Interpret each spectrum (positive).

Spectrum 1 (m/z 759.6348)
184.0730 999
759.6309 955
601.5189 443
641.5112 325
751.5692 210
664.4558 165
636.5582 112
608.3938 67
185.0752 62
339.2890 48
Level 3: SM 38:1;O2 | C43H87N2O6P | [M+H]+. It comes off at 7.8 min.

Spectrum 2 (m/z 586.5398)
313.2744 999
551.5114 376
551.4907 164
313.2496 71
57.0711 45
Best ion formula, uncertain: C35H72NO5+. It comes off at 7.9 min.

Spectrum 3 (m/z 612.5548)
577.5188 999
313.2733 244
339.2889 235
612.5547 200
Likely formula C37H70O5 ([M+NH4]+, ion C37H74NO5+). It comes off at 8.0 min.

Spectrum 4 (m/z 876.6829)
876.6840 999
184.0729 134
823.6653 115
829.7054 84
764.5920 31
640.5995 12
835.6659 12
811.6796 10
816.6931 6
[M+H]+ of PC O-44:6, C52H94NO7P (rule-based lipid annotation). It comes off at 8.3 min.

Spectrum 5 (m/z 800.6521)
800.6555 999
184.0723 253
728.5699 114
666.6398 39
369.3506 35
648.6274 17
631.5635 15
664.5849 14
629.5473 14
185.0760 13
Level 3: PC O-38:2 | C46H90NO7P | [M+H]+. It comes off at 8.3 min.

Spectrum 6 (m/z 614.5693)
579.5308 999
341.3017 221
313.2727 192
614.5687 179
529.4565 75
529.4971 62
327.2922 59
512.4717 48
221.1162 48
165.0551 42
Head-group and chain ions give diacylglycerol: DG 16:0_18:0, C37H72O5, [M+NH4]+. It comes off at 8.4 min.

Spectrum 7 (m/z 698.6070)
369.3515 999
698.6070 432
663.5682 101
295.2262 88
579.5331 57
Likely formula C45H76O4 ([M+NH4]+, ion C45H80NO4+). Likely class: Steroids and steroid derivatives. It comes off at 8.5 min.

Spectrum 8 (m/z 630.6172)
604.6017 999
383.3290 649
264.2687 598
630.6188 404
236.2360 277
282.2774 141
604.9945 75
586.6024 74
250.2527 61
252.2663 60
Composition C42H80NO2+; not identified further. It comes off at 8.5 min.

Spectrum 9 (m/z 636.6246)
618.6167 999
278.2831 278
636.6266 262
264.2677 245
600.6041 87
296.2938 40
Composition C41H82NO3+; not identified further. It comes off at 8.6 min.

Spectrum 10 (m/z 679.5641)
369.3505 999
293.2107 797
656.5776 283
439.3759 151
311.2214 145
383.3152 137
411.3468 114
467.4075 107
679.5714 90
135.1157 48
Composition C45H75O4+; not identified further. It comes off at 8.8 min.

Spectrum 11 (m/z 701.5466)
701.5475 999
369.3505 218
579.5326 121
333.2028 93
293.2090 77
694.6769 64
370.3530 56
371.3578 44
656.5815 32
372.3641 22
Likely formula C45H74O4 ([M+Na]+, ion C45H74NaO4+). Likely class: Steroids and steroid derivatives. Another ion of the same compound would help confirm this. It comes off at 8.8 min.

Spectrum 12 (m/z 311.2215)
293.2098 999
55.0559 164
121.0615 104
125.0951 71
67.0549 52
Likely formula C18H30O4 ([M+H]+, ion C18H31O4+). It comes off at 8.8 min.
Structure candidates for C18H30O4 [M+H]+, most likely first: Plymuthipyranone B, CCCCCCCCCC1CC(=O)C(=C(O)CCC)C(=O)O1 0.27 | 3-(1-hydroxydecylidene)-6-propyloxane-2,4-dione, CCCCCCCCCC(O)=C1C(=O)CC(CCC)OC1=O 0.05 | 3-(1-hydroxyoctylidene)-6-pentyloxane-2,4-dione, CCCCCCCC(O)=C1C(=O)CC(CCCCC)OC1=O 0.04 | none of these 0.64

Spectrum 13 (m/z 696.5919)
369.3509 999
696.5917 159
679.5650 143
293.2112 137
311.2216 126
Likely formula C45H74O4 ([M+NH4]+, ion C45H78NO4+). It comes off at 8.8 min.

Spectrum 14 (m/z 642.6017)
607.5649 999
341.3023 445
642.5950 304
Best ion formula, uncertain: C39H80NO5+. It comes off at 8.9 min.

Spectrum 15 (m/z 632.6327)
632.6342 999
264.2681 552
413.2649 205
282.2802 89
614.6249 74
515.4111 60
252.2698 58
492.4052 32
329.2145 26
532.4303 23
Composition C42H82NO2+; not identified further. It comes off at 9.0 min.

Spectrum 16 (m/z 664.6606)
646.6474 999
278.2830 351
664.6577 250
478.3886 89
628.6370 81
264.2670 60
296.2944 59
Composition C43H86NO3+; not identified further. Likely class: Sphingolipids. It comes off at 9.1 min.

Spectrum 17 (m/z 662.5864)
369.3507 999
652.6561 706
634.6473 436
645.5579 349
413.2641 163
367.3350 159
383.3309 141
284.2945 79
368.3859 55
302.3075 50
[M+NH4]+ of CE 18:4, C45H72O2 (rule-based lipid annotation). It comes off at 9.1 min.

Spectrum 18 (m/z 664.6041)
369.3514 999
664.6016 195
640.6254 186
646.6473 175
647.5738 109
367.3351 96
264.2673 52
cholesteryl ester; CE 18:3; C45H74O2; [M+NH4]+. It comes off at 9.2 min.

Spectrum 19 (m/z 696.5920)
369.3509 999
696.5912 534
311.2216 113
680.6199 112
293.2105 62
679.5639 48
Likely formula C45H74O4 ([M+NH4]+, ion C45H78NO4+). It comes off at 9.3 min.

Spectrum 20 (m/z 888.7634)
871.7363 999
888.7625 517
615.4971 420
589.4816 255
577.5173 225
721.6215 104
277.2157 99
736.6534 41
Likely formula C55H98O7 ([M+NH4]+, ion C55H102NO7+). Likely class: Glycerolipids. It comes off at 9.5 min.

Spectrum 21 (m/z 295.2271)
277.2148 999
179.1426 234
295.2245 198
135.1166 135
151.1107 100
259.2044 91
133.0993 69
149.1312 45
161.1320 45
Composition C18H31O3+; not identified further. It comes off at 9.5 min.

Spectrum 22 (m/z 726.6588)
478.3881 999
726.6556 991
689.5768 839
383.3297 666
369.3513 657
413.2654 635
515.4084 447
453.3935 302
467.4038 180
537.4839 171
[M+NH4]+ of TG 41:0, C44H84O6 (rule-based lipid annotation). It comes off at 9.7 min.

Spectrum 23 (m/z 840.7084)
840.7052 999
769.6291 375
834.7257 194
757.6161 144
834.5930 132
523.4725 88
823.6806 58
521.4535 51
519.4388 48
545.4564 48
Composition C53H94NO6+; not identified further. Likely class: Glycerolipids. It comes off at 9.7 min.

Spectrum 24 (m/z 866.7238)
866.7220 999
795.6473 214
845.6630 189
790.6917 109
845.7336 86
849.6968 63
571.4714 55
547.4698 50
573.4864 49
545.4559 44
Composition C55H96NO6+; not identified further. It comes off at 9.7 min.

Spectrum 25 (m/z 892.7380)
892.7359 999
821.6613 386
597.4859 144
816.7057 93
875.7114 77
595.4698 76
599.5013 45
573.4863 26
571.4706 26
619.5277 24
Composition C57H98NO6+; not identified further. It comes off at 9.7 min.

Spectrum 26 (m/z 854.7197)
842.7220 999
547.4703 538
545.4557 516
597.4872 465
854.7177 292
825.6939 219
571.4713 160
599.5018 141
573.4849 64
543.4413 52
Composition C54H96NO6+; not identified further. It comes off at 9.8 min.

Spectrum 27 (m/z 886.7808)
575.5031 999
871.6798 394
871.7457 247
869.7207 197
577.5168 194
Lipid: TG 53:4 (C56H100O6, [M+NH4]+). It comes off at 9.8 min.

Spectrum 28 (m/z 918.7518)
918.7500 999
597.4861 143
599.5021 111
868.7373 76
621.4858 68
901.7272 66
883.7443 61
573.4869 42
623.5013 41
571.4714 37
Composition C59H100NO6+; not identified further. It comes off at 9.8 min.

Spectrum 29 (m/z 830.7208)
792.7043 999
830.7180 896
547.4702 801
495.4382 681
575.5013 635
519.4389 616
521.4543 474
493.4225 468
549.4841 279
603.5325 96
Composition C52H96NO6+; not identified further. It comes off at 9.9 min.

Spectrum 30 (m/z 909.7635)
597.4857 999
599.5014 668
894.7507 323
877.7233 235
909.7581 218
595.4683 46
Composition C57H101N2O6+; not identified further. Another ion of the same compound would help confirm this. It comes off at 9.9 min.

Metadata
Run type: pooled QC
Dataset: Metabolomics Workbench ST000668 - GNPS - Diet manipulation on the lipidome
